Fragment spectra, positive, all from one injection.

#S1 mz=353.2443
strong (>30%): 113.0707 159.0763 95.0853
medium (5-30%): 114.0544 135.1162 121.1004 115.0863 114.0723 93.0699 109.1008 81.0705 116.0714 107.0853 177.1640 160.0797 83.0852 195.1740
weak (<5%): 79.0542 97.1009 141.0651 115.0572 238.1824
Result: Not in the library, but it fragments like FA 13:1 amide of asparagine offset by +26.0157 = +C2H2. Formula C19H32N2O4, [M+H]+. Reads as C2H2 more (two carbons and a double bond). The formula is firmer than the structure. Retention time: 6.0 min.
Assigned peaks: 195.1740: C13H23O+; 177.1640: C13H21+; 159.0763: C6H11N2O3+; 135.1162: C10H15+; 121.1004: C9H13+; 114.0544: C5H8NO2+; 113.0707: C5H9N2O+; 109.1008: C8H13+; 107.0853: C8H11+; 97.1009: C7H13+; 95.0853: C7H11+; 93.0699: C7H9+; 83.0852: C6H11+; 81.0705: C6H9+; 79.0542: C6H7+

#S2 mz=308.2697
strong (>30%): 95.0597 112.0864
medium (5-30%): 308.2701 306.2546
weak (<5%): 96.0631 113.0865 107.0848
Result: C18H34N3O+; most likely C18H33N3O as [M+H]+. No structure assigned. (p = 1.00). Retention time: 5.8 min.
Assigned peaks: 308.2701: C18H34N3O+ precursor; 112.0864: C5H10N3+; 95.0597: C5H7N2+

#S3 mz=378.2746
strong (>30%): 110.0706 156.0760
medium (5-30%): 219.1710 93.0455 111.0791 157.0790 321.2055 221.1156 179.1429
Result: C21H36N3O3+; most likely C21H35N3O3 as [M+H]+. No structure assigned. (p = 0.95). Retention time: 5.9 min.
Assigned peaks: 179.1429: C12H19O+; 156.0760: C6H10N3O2+; 110.0706: C5H8N3+; 93.0455: C5H5N2+

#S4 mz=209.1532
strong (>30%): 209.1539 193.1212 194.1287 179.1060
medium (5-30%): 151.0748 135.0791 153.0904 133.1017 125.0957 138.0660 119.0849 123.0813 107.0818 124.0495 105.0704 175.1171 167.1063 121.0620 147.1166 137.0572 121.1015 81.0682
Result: C13H21O2+; most likely C13H20O2 as [M+H]+. No structure assigned. Likely class: Pyrans. (p = 0.95). Retention time: 6.0 min.
Assigned peaks: 209.1539: C13H21O2+ precursor; 194.1287: C12H18O2+•; 193.1212: C12H17O2+ (loss of CH4); 179.1060: C11H15O2+ (loss of C2H6); 167.1063: C10H15O2+ (loss of C3H6); 153.0904: C9H13O2+ (loss of C4H8); 151.0748: C9H11O2+ (loss of C4H10); 147.1166: C11H15+ (loss of C2H6O2); 135.0791: C9H11O+ (loss of C4H10O); 133.1017: C10H13+ (loss of C3H8O2); 125.0957: C8H13O+ (loss of C5H8O); 121.1015: C9H13+ (loss of C4H8O2); 119.0849: C9H11+ (loss of C4H10O2); 105.0704: C8H9+

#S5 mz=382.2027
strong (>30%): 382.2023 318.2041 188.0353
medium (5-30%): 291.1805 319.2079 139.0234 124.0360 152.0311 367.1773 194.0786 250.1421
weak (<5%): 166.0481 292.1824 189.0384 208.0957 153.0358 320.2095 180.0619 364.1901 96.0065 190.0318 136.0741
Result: C18H33NNaO4S+; most likely C18H33NO4S as [M+Na]+. No structure assigned. This ion alone may not settle the call. (p = 0.91). Retention time: 6.1 min.
Assigned peaks: 382.2023: C18H33NNaO4S+ precursor; 318.2041: C17H29NNaO3+ (loss of CH4OS); 208.0957: C11H14NO3+; 194.0786: C8H13NNaO3+; 188.0353: C5H11NNaO3S+; 152.0311: C5H7NNaO3+; 124.0360: C4H7NNaO2+

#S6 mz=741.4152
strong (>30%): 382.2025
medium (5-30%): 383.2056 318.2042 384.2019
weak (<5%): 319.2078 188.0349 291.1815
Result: C36H66N2NaO8S2+; most likely C18H33NO4S as [2M+Na]+. No structure assigned. Likely class: Carboxylic acids and derivatives. This ion alone may not settle the call. (p = 0.90). Retention time: 6.1 min.

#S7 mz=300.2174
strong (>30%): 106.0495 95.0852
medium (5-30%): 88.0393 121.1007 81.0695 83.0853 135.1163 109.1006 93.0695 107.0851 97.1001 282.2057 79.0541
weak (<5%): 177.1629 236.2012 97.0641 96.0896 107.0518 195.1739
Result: C16H30NO4+; most likely C16H29NO4 as [M+H]+. No structure assigned. (p = 0.91). Retention time: 6.3 min.
Assigned peaks: 282.2057: C16H28NO3+ (loss of H2O); 177.1629: C13H21+; 135.1163: C10H15+; 121.1007: C9H13+; 109.1006: C8H13+; 107.0851: C8H11+; 106.0495: C3H8NO3+; 97.1001: C7H13+; 95.0852: C7H11+; 93.0695: C7H9+; 88.0393: C3H6NO2+; 83.0853: C6H11+; 81.0695: C6H9+; 79.0541: C6H7+

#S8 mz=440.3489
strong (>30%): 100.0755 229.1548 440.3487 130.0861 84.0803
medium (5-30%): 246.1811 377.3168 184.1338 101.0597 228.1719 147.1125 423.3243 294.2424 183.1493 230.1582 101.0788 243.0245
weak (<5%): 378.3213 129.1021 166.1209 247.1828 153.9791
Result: Tentative composition C24H46N3O4+. (p = 0.77). Retention time: 5.6 min.
Assigned peaks: 440.3487: C24H46N3O4+ precursor; 377.3168: C23H41N2O2+ (loss of CH5NO2); 294.2424: C18H32NO2+; 246.1811: C11H24N3O3+; 229.1548: C11H21N2O3+; 183.1493: C10H19N2O+; 147.1125: C6H15N2O2+; 130.0861: C6H12NO2+; 129.1021: C6H13N2O+; 101.0597: C5H9O2+; 100.0755: C5H10NO+; 84.0803: C5H10N+

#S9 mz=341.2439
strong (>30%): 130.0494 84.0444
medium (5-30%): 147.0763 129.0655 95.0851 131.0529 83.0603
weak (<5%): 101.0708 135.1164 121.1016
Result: C18H33N2O4+; most likely C18H32N2O4 as [M+H]+. No structure assigned. (p = 0.93). Retention time: 6.1 min.
Assigned peaks: 147.0763: C5H11N2O3+; 130.0494: C5H8NO3+; 129.0655: C5H9N2O2+; 101.0708: C4H9N2O+; 95.0851: C7H11+; 84.0444: C4H6NO+; 83.0603: C4H7N2+

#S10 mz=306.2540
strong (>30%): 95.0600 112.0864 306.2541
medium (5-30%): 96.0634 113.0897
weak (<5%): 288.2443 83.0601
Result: The ion is C18H32N3O+. (p = 1.00). Retention time: 5.5 min.
Assigned peaks: 306.2541: C18H32N3O+ precursor; 112.0864: C5H10N3+; 95.0600: C5H7N2+

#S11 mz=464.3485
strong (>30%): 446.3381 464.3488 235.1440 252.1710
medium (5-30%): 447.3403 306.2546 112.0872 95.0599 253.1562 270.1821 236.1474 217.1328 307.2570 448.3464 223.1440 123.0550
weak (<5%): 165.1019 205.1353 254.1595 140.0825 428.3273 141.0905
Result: Formula C26H45N3O4 ([M+H]+), rings plus double bonds: 6. No structure assigned. Retention time: 5.4 min.
Assigned peaks: 464.3488: C26H46N3O4+ precursor; 446.3381: C26H44N3O3+ (loss of H2O); 253.1562: C16H19N3+•; 235.1440: C13H19N2O2+; 223.1440: C12H19N2O2+; 217.1328: C13H17N2O+; 165.1019: C9H13N2O+; 123.0550: C6H7N2O+; 112.0872: C5H10N3+; 95.0599: C5H7N2+

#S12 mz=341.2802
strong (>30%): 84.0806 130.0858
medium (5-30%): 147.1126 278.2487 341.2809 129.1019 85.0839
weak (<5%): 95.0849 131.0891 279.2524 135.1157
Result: The ion is C19H37N2O3+. (p = 0.99). Retention time: 5.6 min.
Assigned peaks: 341.2809: C19H37N2O3+ precursor; 147.1126: C6H15N2O2+; 130.0858: C6H12NO2+; 129.1019: C6H13N2O+; 95.0849: C7H11+; 84.0806: C5H10N+

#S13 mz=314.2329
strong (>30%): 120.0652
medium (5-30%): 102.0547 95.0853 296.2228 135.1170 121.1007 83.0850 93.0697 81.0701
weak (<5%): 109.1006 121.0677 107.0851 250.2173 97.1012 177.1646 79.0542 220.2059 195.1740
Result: The ion is C17H32NO4+. (p = 1.00). Retention time: 6.3 min.
Assigned peaks: 135.1170: C10H15+; 121.1007: C9H13+; 120.0652: C4H10NO3+; 109.1006: C8H13+; 107.0851: C8H11+; 102.0547: C4H8NO2+; 95.0853: C7H11+; 93.0697: C7H9+; 83.0850: C6H11+; 81.0701: C6H9+

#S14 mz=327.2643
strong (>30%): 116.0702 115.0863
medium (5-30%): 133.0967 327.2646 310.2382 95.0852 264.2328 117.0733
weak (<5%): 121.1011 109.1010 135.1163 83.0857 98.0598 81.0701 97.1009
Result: The ion is C18H35N2O3+. (p = 0.99). Retention time: 5.5 min.
Assigned peaks: 327.2646: C18H35N2O3+ precursor; 310.2382: C18H32NO3+ (loss of NH3); 133.0967: C5H13N2O2+; 116.0702: C5H10NO2+; 115.0863: C5H11N2O+; 95.0852: C7H11+

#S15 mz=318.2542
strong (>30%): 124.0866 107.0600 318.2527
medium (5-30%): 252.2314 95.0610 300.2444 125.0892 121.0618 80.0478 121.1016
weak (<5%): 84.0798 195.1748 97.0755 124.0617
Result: C19H32N3O+; most likely C19H31N3O as [M+H]+. No structure assigned. (p = 0.96). Retention time: 5.7 min.
Assigned peaks: 318.2527: C19H32N3O+ precursor; 252.2314: C16H30NO+ (loss of C3H2N2); 124.0866: C6H10N3+; 121.1016: C9H13+; 107.0600: C6H7N2+; 95.0610: C5H7N2+; 84.0798: C5H10N+

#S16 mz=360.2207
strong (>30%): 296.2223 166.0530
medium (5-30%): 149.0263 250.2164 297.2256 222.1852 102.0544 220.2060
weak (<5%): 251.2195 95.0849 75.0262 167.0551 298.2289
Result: The ion is C18H34NO4S+. (p = 0.99). Retention time: 6.1 min.
Assigned peaks: 296.2223: C17H30NO3+ (loss of CH4OS); 250.2164: C16H28NO+; 222.1852: C14H24NO+; 220.2060: C15H26N+; 166.0530: C5H12NO3S+; 149.0263: C5H9O3S+; 102.0544: C4H8NO2+

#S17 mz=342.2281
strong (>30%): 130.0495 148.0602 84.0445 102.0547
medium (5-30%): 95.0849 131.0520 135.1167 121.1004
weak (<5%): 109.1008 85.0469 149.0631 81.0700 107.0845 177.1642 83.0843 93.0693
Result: The ion is C18H32NO5+. (p = 1.00). Retention time: 6.3 min.
Assigned peaks: 148.0602: C5H10NO4+; 135.1167: C10H15+; 130.0495: C5H8NO3+; 121.1004: C9H13+; 109.1008: C8H13+; 102.0547: C4H8NO2+; 95.0849: C7H11+; 84.0445: C4H6NO+

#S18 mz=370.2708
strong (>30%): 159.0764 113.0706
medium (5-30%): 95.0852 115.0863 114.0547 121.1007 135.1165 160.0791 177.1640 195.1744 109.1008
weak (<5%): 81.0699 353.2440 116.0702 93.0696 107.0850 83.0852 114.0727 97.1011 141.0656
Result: C19H36N3O4+; most likely C19H35N3O4 as [M+H]+. No structure assigned. (p = 0.97). Retention time: 6.0 min.
Assigned peaks: 195.1744: C13H23O+; 177.1640: C13H21+; 159.0764: C6H11N2O3+; 135.1165: C10H15+; 121.1007: C9H13+; 115.0863: C5H11N2O+; 114.0547: C5H8NO2+; 113.0706: C5H9N2O+; 109.1008: C8H13+; 95.0852: C7H11+; 81.0699: C6H9+

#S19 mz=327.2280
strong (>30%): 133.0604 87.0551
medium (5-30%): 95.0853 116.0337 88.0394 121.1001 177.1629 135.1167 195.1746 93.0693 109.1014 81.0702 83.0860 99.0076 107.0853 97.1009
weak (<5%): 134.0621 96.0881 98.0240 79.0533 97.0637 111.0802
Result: C17H31N2O4+; most likely C17H30N2O4 as [M+H]+. No structure assigned. (p = 0.91). Retention time: 6.0 min.
Assigned peaks: 195.1746: C13H23O+; 177.1629: C13H21+; 135.1167: C10H15+; 133.0604: C4H9N2O3+; 121.1001: C9H13+; 116.0337: C4H6NO3+; 109.1014: C8H13+; 107.0853: C8H11+; 99.0076: C4H3O3+; 97.1009: C7H13+; 95.0853: C7H11+; 93.0693: C7H9+; 88.0394: C3H6NO2+; 87.0551: C3H7N2O+; 83.0860: C6H11+; 81.0702: C6H9+

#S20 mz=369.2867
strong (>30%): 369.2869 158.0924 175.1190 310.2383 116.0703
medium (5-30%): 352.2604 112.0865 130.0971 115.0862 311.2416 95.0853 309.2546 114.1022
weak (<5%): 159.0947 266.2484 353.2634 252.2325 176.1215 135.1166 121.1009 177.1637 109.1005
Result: C19H37N4O3+; most likely C19H36N4O3 as [M+H]+. No structure assigned. (p = 0.98). Retention time: 5.4 min.
Assigned peaks: 369.2869: C19H37N4O3+ precursor; 266.2484: C17H32NO+; 252.2325: C16H30NO+; 175.1190: C6H15N4O2+; 158.0924: C6H12N3O2+; 135.1166: C10H15+; 130.0971: C5H12N3O+; 121.1009: C9H13+; 116.0703: C5H10NO2+; 115.0862: C5H11N2O+; 114.1022: C5H12N3+; 112.0865: C5H10N3+; 95.0853: C7H11+

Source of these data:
Mass spectrometer: maXis
Study design: Crude synthetic mixtures of N-acyl amides, made with fatty acids of different chain lengths and unsaturation, were analysed by LC-MS/MS. The spectra serve as reference standards for reverse metabolomics searches of public datasets. There is no biological comparison.
Method: LC-MS/MS positive mode, maXis Q-ToF
Material: synthetic N-acyl amide mixture from C13:1 fatty acid
Run type: standard
Project: Synthetic mixtures of acyl amides
Repository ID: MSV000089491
